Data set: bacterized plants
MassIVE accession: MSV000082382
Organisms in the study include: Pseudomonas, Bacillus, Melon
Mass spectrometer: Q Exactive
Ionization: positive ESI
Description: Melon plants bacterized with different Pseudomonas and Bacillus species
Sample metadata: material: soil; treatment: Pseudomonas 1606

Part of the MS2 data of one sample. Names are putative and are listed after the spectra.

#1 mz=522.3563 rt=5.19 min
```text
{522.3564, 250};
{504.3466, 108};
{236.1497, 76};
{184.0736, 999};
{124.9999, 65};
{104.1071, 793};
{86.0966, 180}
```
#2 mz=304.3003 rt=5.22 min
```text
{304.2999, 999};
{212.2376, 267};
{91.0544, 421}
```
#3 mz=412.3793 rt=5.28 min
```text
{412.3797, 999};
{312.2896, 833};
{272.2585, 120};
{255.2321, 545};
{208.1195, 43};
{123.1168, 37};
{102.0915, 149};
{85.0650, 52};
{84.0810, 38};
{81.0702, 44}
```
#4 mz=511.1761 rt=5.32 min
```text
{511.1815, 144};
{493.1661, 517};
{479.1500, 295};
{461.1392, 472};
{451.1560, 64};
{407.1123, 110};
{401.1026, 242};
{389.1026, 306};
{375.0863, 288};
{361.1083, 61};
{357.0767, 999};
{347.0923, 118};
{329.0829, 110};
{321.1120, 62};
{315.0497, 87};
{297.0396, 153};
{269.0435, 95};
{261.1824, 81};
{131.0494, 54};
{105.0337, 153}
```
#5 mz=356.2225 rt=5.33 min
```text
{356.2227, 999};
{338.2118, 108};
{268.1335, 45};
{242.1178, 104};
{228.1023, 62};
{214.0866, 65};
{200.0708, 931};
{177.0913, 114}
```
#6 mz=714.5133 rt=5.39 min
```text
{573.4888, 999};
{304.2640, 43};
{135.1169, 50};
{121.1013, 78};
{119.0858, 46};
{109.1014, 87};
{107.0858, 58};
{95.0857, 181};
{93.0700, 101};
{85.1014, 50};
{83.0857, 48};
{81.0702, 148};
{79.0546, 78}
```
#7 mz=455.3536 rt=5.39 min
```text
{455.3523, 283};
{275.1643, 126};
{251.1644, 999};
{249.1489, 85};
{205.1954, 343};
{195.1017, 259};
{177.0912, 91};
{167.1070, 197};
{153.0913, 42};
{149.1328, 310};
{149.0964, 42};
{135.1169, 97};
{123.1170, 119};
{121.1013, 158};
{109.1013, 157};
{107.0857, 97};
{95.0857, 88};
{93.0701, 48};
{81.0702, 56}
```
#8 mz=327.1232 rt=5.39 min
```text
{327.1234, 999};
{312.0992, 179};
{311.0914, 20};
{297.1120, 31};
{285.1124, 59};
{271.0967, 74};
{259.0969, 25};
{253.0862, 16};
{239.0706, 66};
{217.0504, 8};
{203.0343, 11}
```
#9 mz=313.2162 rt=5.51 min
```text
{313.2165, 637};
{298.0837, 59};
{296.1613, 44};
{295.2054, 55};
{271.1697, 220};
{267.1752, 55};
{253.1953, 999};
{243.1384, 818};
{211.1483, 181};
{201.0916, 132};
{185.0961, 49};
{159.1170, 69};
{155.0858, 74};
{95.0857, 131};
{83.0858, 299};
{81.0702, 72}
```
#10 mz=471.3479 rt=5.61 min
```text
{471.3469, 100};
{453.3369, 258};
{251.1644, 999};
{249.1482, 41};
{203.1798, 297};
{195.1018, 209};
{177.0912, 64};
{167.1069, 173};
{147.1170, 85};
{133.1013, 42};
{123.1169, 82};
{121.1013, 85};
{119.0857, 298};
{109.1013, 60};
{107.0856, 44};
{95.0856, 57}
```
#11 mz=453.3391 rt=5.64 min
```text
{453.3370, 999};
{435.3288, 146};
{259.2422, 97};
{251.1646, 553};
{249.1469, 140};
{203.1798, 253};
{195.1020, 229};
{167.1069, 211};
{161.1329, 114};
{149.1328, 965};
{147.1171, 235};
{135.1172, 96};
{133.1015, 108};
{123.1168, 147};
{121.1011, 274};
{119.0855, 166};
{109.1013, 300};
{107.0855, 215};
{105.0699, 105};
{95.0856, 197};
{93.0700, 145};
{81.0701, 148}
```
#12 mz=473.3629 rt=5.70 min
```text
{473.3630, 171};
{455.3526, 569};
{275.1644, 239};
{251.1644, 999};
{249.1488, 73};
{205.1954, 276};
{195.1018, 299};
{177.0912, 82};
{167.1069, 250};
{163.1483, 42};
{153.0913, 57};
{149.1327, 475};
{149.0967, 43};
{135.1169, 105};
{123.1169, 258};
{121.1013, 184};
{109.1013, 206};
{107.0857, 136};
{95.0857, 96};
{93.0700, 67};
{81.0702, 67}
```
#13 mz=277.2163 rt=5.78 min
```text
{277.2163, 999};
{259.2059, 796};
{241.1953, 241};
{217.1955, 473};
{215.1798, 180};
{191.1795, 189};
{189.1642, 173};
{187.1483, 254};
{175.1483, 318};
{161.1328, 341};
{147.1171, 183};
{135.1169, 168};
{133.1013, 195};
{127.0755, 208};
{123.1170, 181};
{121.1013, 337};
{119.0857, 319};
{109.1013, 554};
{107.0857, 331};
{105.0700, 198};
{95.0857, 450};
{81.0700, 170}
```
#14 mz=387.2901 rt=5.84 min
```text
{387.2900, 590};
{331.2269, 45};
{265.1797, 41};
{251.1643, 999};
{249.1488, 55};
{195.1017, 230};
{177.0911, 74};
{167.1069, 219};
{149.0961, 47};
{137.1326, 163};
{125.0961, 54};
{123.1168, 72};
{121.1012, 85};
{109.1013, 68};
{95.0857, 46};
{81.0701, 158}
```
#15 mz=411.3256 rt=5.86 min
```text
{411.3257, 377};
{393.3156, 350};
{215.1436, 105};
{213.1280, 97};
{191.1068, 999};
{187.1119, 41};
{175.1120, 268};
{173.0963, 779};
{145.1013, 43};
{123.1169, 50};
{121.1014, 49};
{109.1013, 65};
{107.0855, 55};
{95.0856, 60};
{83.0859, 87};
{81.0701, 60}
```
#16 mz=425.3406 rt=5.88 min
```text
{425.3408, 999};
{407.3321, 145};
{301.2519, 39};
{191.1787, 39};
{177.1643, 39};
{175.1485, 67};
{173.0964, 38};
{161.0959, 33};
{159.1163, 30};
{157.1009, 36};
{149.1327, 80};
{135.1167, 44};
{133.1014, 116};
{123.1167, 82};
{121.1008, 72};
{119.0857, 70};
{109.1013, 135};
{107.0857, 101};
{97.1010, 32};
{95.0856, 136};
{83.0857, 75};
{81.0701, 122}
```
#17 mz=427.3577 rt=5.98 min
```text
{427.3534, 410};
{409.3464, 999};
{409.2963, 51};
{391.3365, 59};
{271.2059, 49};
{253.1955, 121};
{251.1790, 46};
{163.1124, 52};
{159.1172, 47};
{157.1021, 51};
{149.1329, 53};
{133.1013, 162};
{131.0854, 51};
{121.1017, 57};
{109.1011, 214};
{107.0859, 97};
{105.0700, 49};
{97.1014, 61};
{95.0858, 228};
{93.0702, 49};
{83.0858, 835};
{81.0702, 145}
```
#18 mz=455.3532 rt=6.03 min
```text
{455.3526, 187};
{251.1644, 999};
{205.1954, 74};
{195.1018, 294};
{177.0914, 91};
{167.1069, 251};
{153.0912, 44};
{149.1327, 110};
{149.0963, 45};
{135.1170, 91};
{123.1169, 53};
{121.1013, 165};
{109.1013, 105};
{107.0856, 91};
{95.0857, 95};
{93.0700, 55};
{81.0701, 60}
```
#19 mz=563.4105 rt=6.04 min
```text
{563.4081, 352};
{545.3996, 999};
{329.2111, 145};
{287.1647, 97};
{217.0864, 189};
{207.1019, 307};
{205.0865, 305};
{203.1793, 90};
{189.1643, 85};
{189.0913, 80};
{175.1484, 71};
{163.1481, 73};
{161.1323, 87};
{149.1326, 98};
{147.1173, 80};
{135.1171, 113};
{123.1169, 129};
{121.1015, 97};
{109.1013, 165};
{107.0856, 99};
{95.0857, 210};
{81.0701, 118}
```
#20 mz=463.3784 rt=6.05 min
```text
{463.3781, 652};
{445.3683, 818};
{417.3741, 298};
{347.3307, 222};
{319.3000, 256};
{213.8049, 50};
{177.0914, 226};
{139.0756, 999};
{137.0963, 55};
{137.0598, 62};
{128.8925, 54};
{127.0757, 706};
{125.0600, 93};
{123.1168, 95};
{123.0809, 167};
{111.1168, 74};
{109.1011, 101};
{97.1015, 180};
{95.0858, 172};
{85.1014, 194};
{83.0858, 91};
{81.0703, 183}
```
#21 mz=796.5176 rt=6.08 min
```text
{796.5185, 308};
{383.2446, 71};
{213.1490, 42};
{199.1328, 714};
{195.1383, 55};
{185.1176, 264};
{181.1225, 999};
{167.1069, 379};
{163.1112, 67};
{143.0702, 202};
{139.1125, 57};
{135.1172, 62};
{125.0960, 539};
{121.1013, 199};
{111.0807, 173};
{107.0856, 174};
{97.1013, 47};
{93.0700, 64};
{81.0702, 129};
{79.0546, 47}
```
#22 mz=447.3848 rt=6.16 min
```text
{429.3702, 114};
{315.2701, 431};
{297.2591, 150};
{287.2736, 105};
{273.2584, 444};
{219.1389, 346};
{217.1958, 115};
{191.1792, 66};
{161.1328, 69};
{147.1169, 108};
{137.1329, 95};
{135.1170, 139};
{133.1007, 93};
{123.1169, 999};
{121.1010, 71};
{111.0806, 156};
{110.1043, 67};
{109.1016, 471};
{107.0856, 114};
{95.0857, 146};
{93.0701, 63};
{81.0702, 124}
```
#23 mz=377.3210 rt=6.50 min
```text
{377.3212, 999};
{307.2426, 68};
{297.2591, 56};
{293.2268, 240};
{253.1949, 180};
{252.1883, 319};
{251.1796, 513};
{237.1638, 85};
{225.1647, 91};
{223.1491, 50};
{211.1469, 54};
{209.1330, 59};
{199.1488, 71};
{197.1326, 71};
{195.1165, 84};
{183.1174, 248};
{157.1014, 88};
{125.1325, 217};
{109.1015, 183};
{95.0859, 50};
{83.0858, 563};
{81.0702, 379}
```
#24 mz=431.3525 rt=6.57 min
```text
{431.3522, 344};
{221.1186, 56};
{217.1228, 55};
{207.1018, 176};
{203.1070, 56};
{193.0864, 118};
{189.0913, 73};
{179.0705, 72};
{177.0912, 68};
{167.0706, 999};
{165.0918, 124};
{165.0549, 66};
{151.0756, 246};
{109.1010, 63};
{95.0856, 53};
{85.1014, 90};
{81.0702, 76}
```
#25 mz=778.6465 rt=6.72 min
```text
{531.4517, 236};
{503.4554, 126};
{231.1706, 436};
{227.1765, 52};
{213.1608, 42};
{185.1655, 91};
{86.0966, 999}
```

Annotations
1 (522.3563): LPC 18:1, C26H52NO7P, [M+H]+; lysophosphatidylcholine by its class-specific fragments.
Fragment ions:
  m/z 86.0966 C5H12N+
  m/z 104.1071 C5H14NO+
  m/z 124.9999 C2H6O4P+
  m/z 184.0736 C5H15NO4P+
  m/z 504.3466 C26H51NO6P+ loss of H2O
  m/z 522.3564 C26H53NO7P+ precursor
2 (304.3003): The ion is C21H38N+. Likely class: Benzene and substituted derivatives. Estimated probability 1.00.
Fragment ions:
  m/z 91.0544 C7H7+
  m/z 212.2376 C14H30N+ loss of C7H8
  m/z 304.2999 C21H38N+ precursor
3 (412.3793): Likely formula C25H49NO3 ([M+H]+, ion C25H50NO3+). Likely class: Fatty Acyls. Estimated probability 0.90.
Ranked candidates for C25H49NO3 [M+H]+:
  CCCCCCCCCCCCCC(=O)OCCN1C(C)(C)CC(O)CC1(C)C (in silico), p=0.18
  something else, p=0.82
Fragment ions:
  m/z 81.0702 C6H9+
  m/z 84.0810 C5H10N+
  m/z 85.0650 C5H9O+
  m/z 102.0915 C5H12NO+
  m/z 123.1168 C9H15+
  m/z 255.2321 C16H31O2+ loss of C9H19NO
  m/z 272.2585 C16H34NO2+ loss of C9H16O
  m/z 312.2896 C19H38NO2+ loss of C6H12O
  m/z 412.3797 C25H50NO3+ precursor
4 (511.1761): Likely formula C31H26O7 ([M+H]+, ion C31H27O7+).
Fragment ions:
  m/z 105.0337 C7H5O+
  m/z 131.0494 C9H7O+
  m/z 269.0435 C15H9O5+
  m/z 297.0396 C16H9O6+
  m/z 315.0497 C16H11O7+ loss of C15H16
  m/z 321.1120 C20H17O4+ loss of C11H10O3
  m/z 329.0829 C21H13O4+ loss of C10H14O3
  m/z 347.0923 C21H15O5+ loss of C10H12O2
  m/z 357.0767 C22H13O5+ loss of C9H14O2
  m/z 361.1083 C22H17O5+ loss of C9H10O2
  m/z 375.0863 C22H15O6+ loss of C9H12O
  m/z 389.1026 C23H17O6+ loss of C8H10O
  m/z 401.1026 C24H17O6+ loss of C7H10O
  m/z 407.1123 C23H19O7+ loss of C8H8
  m/z 451.1560 C29H23O5+ loss of C2H4O2
  m/z 461.1392 C30H21O5+ loss of CH6O2
  m/z 479.1500 C30H23O6+ loss of CH4O
  m/z 493.1661 C31H25O6+ loss of H2O
  m/z 511.1815 C31H27O7+ precursor
5 (356.2225): The ion is C22H30NO3+. Likely class: Pyridines and derivatives. Estimated probability 1.00.
Fragment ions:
  m/z 177.0913 C11H13O2+ loss of C11H17NO
  m/z 200.0708 C12H10NO2+ loss of C10H20O
  m/z 214.0866 C13H12NO2+ loss of C9H18O
  m/z 228.1023 C14H14NO2+ loss of C8H16O
  m/z 242.1178 C15H16NO2+ loss of C7H14O
  m/z 268.1335 C17H18NO2+ loss of C5H12O
  m/z 338.2118 C22H28NO2+ loss of H2O
  m/z 356.2227 C22H30NO3+ precursor
6 (714.5133): The ion is C39H73NO8P+. Likely class: Glycerophospholipids.
Fragment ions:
  m/z 79.0546 C6H7+
  m/z 81.0702 C6H9+
  m/z 83.0857 C6H11+
  m/z 85.1014 C6H13+
  m/z 93.0700 C7H9+
  m/z 95.0857 C7H11+
  m/z 107.0858 C8H11+
  m/z 109.1014 C8H13+
  m/z 119.0858 C9H11+
  m/z 135.1169 C10H15+
  m/z 304.2640 C20H34NO+
  m/z 573.4888 C37H65O4+ loss of C2H8NO4P
7 (455.3536): The ion is C30H47O3+. May be an in-source fragment.
Fragment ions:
  m/z 81.0702 C6H9+
  m/z 93.0701 C7H9+
  m/z 95.0857 C7H11+
  m/z 107.0857 C8H11+
  m/z 109.1013 C8H13+
  m/z 123.1170 C9H15+
  m/z 135.1169 C10H15+
  m/z 149.0964 C10H13O+
  m/z 149.1328 C11H17+
  m/z 153.0913 C9H13O2+
  m/z 167.1070 C10H15O2+
  m/z 177.0912 C11H13O2+
  m/z 195.1017 C11H15O3+
  m/z 205.1954 C15H25+
  m/z 249.1489 C15H21O3+
  m/z 251.1644 C15H23O3+
  m/z 275.1643 C17H23O3+ loss of C13H24
  m/z 455.3523 C30H47O3+ precursor
8 (327.1232): The ion is C19H19O5+.
Fragment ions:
  m/z 203.0343 C11H7O4+ loss of C8H12O
  m/z 217.0504 C12H9O4+ loss of C7H10O
  m/z 239.0706 C15H11O3+ loss of C4H8O2
  m/z 253.0862 C16H13O3+ loss of C3H6O2
  m/z 259.0969 C15H15O4+ loss of C4H4O
  m/z 271.0967 C16H15O4+ loss of C3H4O
  m/z 285.1124 C17H17O4+ loss of C2H2O
  m/z 297.1120 C18H17O4+ loss of CH2O
  m/z 311.0914 C18H15O5+ loss of CH4
  m/z 312.0992 C18H16O5+•
  m/z 327.1234 C19H19O5+ precursor
9 (313.2162): The ion is C21H29O2+. Estimated probability 0.98.
Fragment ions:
  m/z 81.0702 C6H9+
  m/z 83.0858 C6H11+
  m/z 95.0857 C7H11+
  m/z 155.0858 C12H11+ loss of C9H18O2
  m/z 159.1170 C12H15+ loss of C9H14O2
  m/z 185.0961 C13H13O+ loss of C8H16O
  m/z 201.0916 C13H13O2+ loss of C8H16
  m/z 211.1483 C16H19+ loss of C5H10O2
  m/z 243.1384 C16H19O2+ loss of C5H10
  m/z 253.1953 C19H25+ loss of C2H4O2
  m/z 267.1752 C19H23O+ loss of C2H6O
  m/z 271.1697 C18H23O2+ loss of C3H6
  m/z 295.2054 C21H27O+ loss of H2O
  m/z 313.2165 C21H29O2+ precursor
10 (471.3479): The ion is C30H47O4+.
Fragment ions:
  m/z 95.0856 C7H11+
  m/z 107.0856 C8H11+
  m/z 109.1013 C8H13+
  m/z 119.0857 C9H11+
  m/z 123.1169 C9H15+
  m/z 133.1013 C10H13+
  m/z 147.1170 C11H15+
  m/z 167.1069 C10H15O2+
  m/z 177.0912 C11H13O2+
  m/z 195.1018 C11H15O3+
  m/z 203.1798 C15H23+
  m/z 249.1482 C15H21O3+
  m/z 251.1644 C15H23O3+
  m/z 453.3369 C30H45O3+ loss of H2O
  m/z 471.3469 C30H47O4+ precursor
11 (453.3391): The ion is C30H45O3+. Estimated probability 1.00.
Fragment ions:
  m/z 81.0701 C6H9+
  m/z 93.0700 C7H9+
  m/z 95.0856 C7H11+
  m/z 105.0699 C8H9+
  m/z 107.0855 C8H11+
  m/z 109.1013 C8H13+
  m/z 119.0855 C9H11+
  m/z 123.1168 C9H15+
  m/z 133.1015 C10H13+
  m/z 135.1172 C10H15+
  m/z 147.1171 C11H15+
  m/z 149.1328 C11H17+
  m/z 161.1329 C12H17+
  m/z 167.1069 C10H15O2+
  m/z 195.1020 C11H15O3+
  m/z 203.1798 C15H23+
  m/z 251.1646 C15H23O3+
  m/z 259.2422 C19H31+ loss of C11H14O3
  m/z 435.3288 C30H43O2+ loss of H2O
  m/z 453.3370 C30H45O3+ precursor
12 (473.3629): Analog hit: Asiatic Acid | CC1CCC2(C(=O)O)CCC3(C)C(=CCC4C5(C)CC(O)C(O)C(C)(CO)C5CCC43C)C2C1C | [M+H-H2O]+ | delta +2.0157 | +H2. That gives C30H49O4+. Reads as two more hydrogens (a reduced form). The link is tentative.
Fragment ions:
  m/z 81.0702 C6H9+
  m/z 93.0700 C7H9+
  m/z 95.0857 C7H11+
  m/z 107.0857 C8H11+
  m/z 109.1013 C8H13+
  m/z 123.1169 C9H15+
  m/z 135.1169 C10H15+
  m/z 149.0967 C10H13O+
  m/z 149.1327 C11H17+
  m/z 153.0913 C9H13O2+
  m/z 163.1483 C12H19+
  m/z 167.1069 C10H15O2+
  m/z 177.0912 C11H13O2+
  m/z 195.1018 C11H15O3+
  m/z 205.1954 C15H25+
  m/z 249.1488 C15H21O3+
  m/z 251.1644 C15H23O3+
  m/z 455.3526 C30H47O3+ loss of H2O
  m/z 473.3630 C30H49O4+ precursor
13 (277.2163): The ion is C18H29O2+.
Fragment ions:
  m/z 81.0700 C6H9+ loss of C12H20O2
  m/z 95.0857 C7H11+ loss of C11H18O2
  m/z 105.0700 C8H9+ loss of C10H20O2
  m/z 107.0857 C8H11+ loss of C10H18O2
  m/z 109.1013 C8H13+ loss of C10H16O2
  m/z 119.0857 C9H11+ loss of C9H18O2
  m/z 123.1170 C9H15+ loss of C9H14O2
  m/z 127.0755 C7H11O2+ loss of C11H18
  m/z 133.1013 C10H13+ loss of C8H16O2
  m/z 135.1169 C10H15+ loss of C8H14O2
  m/z 147.1171 C11H15+ loss of C7H14O2
  m/z 161.1328 C12H17+ loss of C6H12O2
  m/z 175.1483 C13H19+ loss of C5H10O2
  m/z 187.1483 C14H19+ loss of C4H10O2
  m/z 189.1642 C14H21+ loss of C4H8O2
  m/z 191.1795 C14H23+ loss of C4H6O2
  m/z 215.1798 C16H23+ loss of C2H6O2
  m/z 217.1955 C16H25+ loss of C2H4O2
  m/z 241.1953 C18H25+ loss of 2 H2O
  m/z 259.2059 C18H27O+ loss of H2O
  m/z 277.2163 C18H29O2+ precursor
14 (387.2901): The ion is C25H39O3+. Estimated probability 0.96.
Fragment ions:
  m/z 81.0701 C6H9+
  m/z 95.0857 C7H11+
  m/z 109.1013 C8H13+
  m/z 123.1168 C9H15+
  m/z 125.0961 C8H13O+
  m/z 137.1326 C10H17+
  m/z 149.0961 C10H13O+
  m/z 167.1069 C10H15O2+
  m/z 177.0911 C11H13O2+
  m/z 195.1017 C11H15O3+ loss of C14H24
  m/z 249.1488 C15H21O3+ loss of C10H18
  m/z 251.1643 C15H23O3+ loss of C10H16
  m/z 265.1797 C16H25O3+ loss of C9H14
  m/z 331.2269 C21H31O3+ loss of C4H8
  m/z 387.2900 C25H39O3+ precursor
15 (411.3256): The ion is C28H43O2+. Likely class: Steroids and steroid derivatives. Estimated probability 1.00.
Fragment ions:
  m/z 81.0701 C6H9+
  m/z 83.0859 C6H11+
  m/z 95.0856 C7H11+
  m/z 107.0855 C8H11+
  m/z 109.1013 C8H13+
  m/z 123.1169 C9H15+
  m/z 145.1013 C11H13+
  m/z 173.0963 C12H13O+
  m/z 175.1120 C12H15O+
  m/z 187.1119 C13H15O+
  m/z 191.1068 C12H15O2+
  m/z 213.1280 C15H17O+ loss of C13H26O
  m/z 215.1436 C15H19O+ loss of C13H24O
  m/z 393.3156 C28H41O+ loss of H2O
  m/z 411.3257 C28H43O2+ precursor
16 (425.3406): The ion is C29H45O2+.
Fragment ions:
  m/z 81.0701 C6H9+
  m/z 83.0857 C6H11+
  m/z 95.0856 C7H11+
  m/z 97.1010 C7H13+
  m/z 107.0857 C8H11+
  m/z 109.1013 C8H13+
  m/z 119.0857 C9H11+
  m/z 123.1167 C9H15+
  m/z 133.1014 C10H13+
  m/z 135.1167 C10H15+
  m/z 149.1327 C11H17+
  m/z 157.1009 C12H13+
  m/z 159.1163 C12H15+
  m/z 161.0959 C11H13O+
  m/z 173.0964 C12H13O+
  m/z 175.1485 C13H19+
  m/z 177.1643 C13H21+
  m/z 191.1787 C14H23+
  m/z 301.2519 C21H33O+ loss of C8H12O
  m/z 407.3321 C29H43O+ loss of H2O
  m/z 425.3408 C29H45O2+ precursor
17 (427.3577): Likely formula C29H46O2 ([M+H]+, ion C29H47O2+). Likely class: Steroids and steroid derivatives. Estimated probability 0.91.
Ranked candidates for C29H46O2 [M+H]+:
  7-Oxostigmasterol, CCC(C=CC(C)C1CCC2C3C(=O)C=C4CC(O)CCC4(C)C3CCC12C)C(C)C, p=0.16
  6-Hydroxystigmasta-4,22-dien-3-one, CCC(C=CC(C)C1CCC2C3CC(O)C4=CC(=O)CCC4(C)C3CCC12C)C(C)C, p=0.13
  CCC(C=CC(C)C1CCC2C3CC(=O)C4CC5OC5CC4(C)C3CCC12C)C(C)C, p=0.10
  something else, p=0.61
Fragment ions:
  m/z 81.0702 C6H9+
  m/z 83.0858 C6H11+
  m/z 93.0702 C7H9+
  m/z 95.0858 C7H11+
  m/z 97.1014 C7H13+
  m/z 105.0700 C8H9+
  m/z 107.0859 C8H11+
  m/z 109.1011 C8H13+
  m/z 131.0854 C10H11+
  m/z 133.1013 C10H13+
  m/z 149.1329 C11H17+
  m/z 157.1021 C12H13+
  m/z 159.1172 C12H15+
  m/z 163.1124 C11H15O+
  m/z 253.1955 C19H25+ loss of C10H22O2
  m/z 271.2059 C19H27O+ loss of C10H20O
  m/z 391.3365 C29H43+ loss of 2 H2O
  m/z 409.3464 C29H45O+ loss of H2O
  m/z 427.3534 C29H47O2+ precursor
18 (455.3532): The ion is C30H47O3+.
Ranked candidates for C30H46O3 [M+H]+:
  CC1=CCCC2(CC(CC(C)C)C3=C(O2)C(C)(C)C(=O)C(C)(C)C3=O)C2CC(C)(C)C2CC1, p=0.20
  C=C1CCCC2(C)OC3=C(C(=O)C(C)(C)C(=O)C3(C)C)C(CC(C)C)C2CC2C1CC2(C)C, p=0.16
  CC(C)CC1C2=C(OC3(C)C=C4C(C(C)C)CCC(C)C4CC13)C(C)(C)C(=O)C(C)(C)C2=O, p=0.12
  C=C1CCC2C(CC(C)C)C3=C(OC2(C)CCC2C1CC2(C)C)C(C)(C)C(=O)C(C)(C)C3=O, p=0.07
  something else, p=0.45
Fragment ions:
  m/z 81.0701 C6H9+
  m/z 93.0700 C7H9+
  m/z 95.0857 C7H11+
  m/z 107.0856 C8H11+
  m/z 109.1013 C8H13+
  m/z 123.1169 C9H15+
  m/z 135.1170 C10H15+
  m/z 149.0963 C10H13O+
  m/z 149.1327 C11H17+
  m/z 153.0912 C9H13O2+
  m/z 167.1069 C10H15O2+
  m/z 177.0914 C11H13O2+
  m/z 195.1018 C11H15O3+
  m/z 205.1954 C15H25+
  m/z 251.1644 C15H23O3+
  m/z 455.3526 C30H47O3+ precursor
19 (563.4105): The ion is C37H55O4+.
Fragment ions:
  m/z 81.0701 C6H9+
  m/z 95.0857 C7H11+
  m/z 107.0856 C8H11+
  m/z 109.1013 C8H13+
  m/z 123.1169 C9H15+
  m/z 135.1171 C10H15+
  m/z 147.1173 C11H15+
  m/z 149.1326 C11H17+
  m/z 161.1323 C12H17+
  m/z 163.1481 C12H19+
  m/z 175.1484 C13H19+
  m/z 189.0913 C12H13O2+
  m/z 189.1643 C14H21+
  m/z 203.1793 C15H23+
  m/z 205.0865 C12H13O3+
  m/z 207.1019 C12H15O3+
  m/z 217.0864 C13H13O3+
  m/z 287.1647 C18H23O3+
  m/z 329.2111 C21H29O3+
  m/z 545.3996 C37H53O3+ loss of H2O
  m/z 563.4081 C37H55O4+ precursor
20 (463.3784): The ion is C29H51O4+. Estimated probability 0.99.
Fragment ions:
  m/z 81.0703 C6H9+
  m/z 83.0858 C6H11+
  m/z 85.1014 C6H13+
  m/z 95.0858 C7H11+
  m/z 97.1015 C7H13+
  m/z 109.1011 C8H13+
  m/z 111.1168 C8H15+
  m/z 123.0809 C8H11O+
  m/z 123.1168 C9H15+
  m/z 125.0600 C7H9O2+
  m/z 127.0757 C7H11O2+
  m/z 137.0598 C8H9O2+
  m/z 137.0963 C9H13O+
  m/z 139.0756 C8H11O2+
  m/z 177.0914 C11H13O2+
  m/z 319.3000 C22H39O+ loss of C7H12O3
  m/z 347.3307 C24H43O+ loss of C5H8O3
  m/z 417.3741 C28H49O2+ loss of CH2O2
  m/z 445.3683 C29H49O3+ loss of H2O
  m/z 463.3781 C29H51O4+ precursor
21 (796.5176): Putatively Trinactin (C43H70O12, [M+NH4]+): CCC1CC2CCC(O2)C(C)C(=O)OC(C)CC2CCC(O2)C(C)C(=O)OC(CC)CC2CCC(O2)C(C)C(=O)OC(CC)CC2CCC(O2)C(C)C(=O)O1. (Phenylpropanoids and polyketides / Macrolides and analogues).
Fragment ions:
  m/z 81.0702 C6H9+
  m/z 93.0700 C7H9+
  m/z 107.0856 C8H11+
  m/z 111.0807 C7H11O+
  m/z 125.0960 C8H13O+
  m/z 135.1172 C10H15+
  m/z 143.0702 C7H11O3+
  m/z 163.1112 C11H15O+
  m/z 167.1069 C10H15O2+
  m/z 181.1225 C11H17O2+
  m/z 185.1176 C10H17O3+
  m/z 199.1328 C11H19O3+
  m/z 383.2446 C21H35O6+
  m/z 796.5185 C43H74NO12+ precursor
22 (447.3848): The ion is C29H51O3+.
Fragment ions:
  m/z 81.0702 C6H9+
  m/z 93.0701 C7H9+
  m/z 95.0857 C7H11+
  m/z 107.0856 C8H11+
  m/z 109.1016 C8H13+
  m/z 111.0806 C7H11O+
  m/z 123.1169 C9H15+
  m/z 133.1007 C10H13+
  m/z 135.1170 C10H15+
  m/z 137.1329 C10H17+
  m/z 147.1169 C11H15+
  m/z 161.1328 C12H17+
  m/z 191.1792 C14H23+
  m/z 217.1958 C16H25+
  m/z 219.1389 C14H19O2+
  m/z 273.2584 C20H33+ loss of C9H18O3
  m/z 287.2736 C21H35+ loss of C8H16O3
  m/z 315.2701 C22H35O+ loss of C7H16O2
23 (377.3210): The ion is C28H41+. Likely class: Steroids and steroid derivatives. Estimated probability 0.94.
Ranked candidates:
  CC(C)C(C)C=CC(C)C1CCC2C3=CC=C4C=CCCC4(C)C3=CCC21C as [M+H]+, p=0.10
  1alpha-hydroxyvitamin D2, C=C1C(=CC=C2CCCC3(C)C2CCC3C(C)C=CC(C)C(C)C)CC(O)CC1O as [M+H-2H2O]+, p=0.03
  something else, p=0.87
Fragment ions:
  m/z 81.0702 C6H9+
  m/z 83.0858 C6H11+
  m/z 95.0859 C7H11+
  m/z 109.1015 C8H13+
  m/z 125.1325 C9H17+
  m/z 157.1014 C12H13+
  m/z 183.1174 C14H15+ loss of C14H26
  m/z 195.1165 C15H15+ loss of C13H26
  m/z 197.1326 C15H17+ loss of C13H24
  m/z 199.1488 C15H19+ loss of C13H22
  m/z 209.1330 C16H17+ loss of C12H24
  m/z 223.1491 C17H19+ loss of C11H22
  m/z 225.1647 C17H21+ loss of C11H20
  m/z 237.1638 C18H21+ loss of C10H20
  m/z 251.1796 C19H23+ loss of C9H18
  m/z 252.1883 C19H24+•
  m/z 253.1949 C19H25+ loss of C9H16
  m/z 293.2268 C22H29+ loss of C6H12
  m/z 297.2591 C22H33+ loss of C6H8
  m/z 307.2426 C23H31+ loss of C5H10
  m/z 377.3212 C28H41+ precursor
24 (431.3525): The ion is C28H47O3+. Estimated probability 0.99.
Fragment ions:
  m/z 81.0702 C6H9+
  m/z 85.1014 C6H13+
  m/z 95.0856 C7H11+
  m/z 109.1010 C8H13+
  m/z 151.0756 C9H11O2+
  m/z 165.0549 C9H9O3+
  m/z 165.0918 C10H13O2+
  m/z 167.0706 C9H11O3+
  m/z 177.0912 C11H13O2+
  m/z 179.0705 C10H11O3+
  m/z 189.0913 C12H13O2+
  m/z 193.0864 C11H13O3+
  m/z 203.1070 C13H15O2+
  m/z 207.1018 C12H15O3+
  m/z 217.1228 C14H17O2+
  m/z 221.1186 C13H17O3+
  m/z 431.3522 C28H47O3+ precursor
25 (778.6465): No annotation.
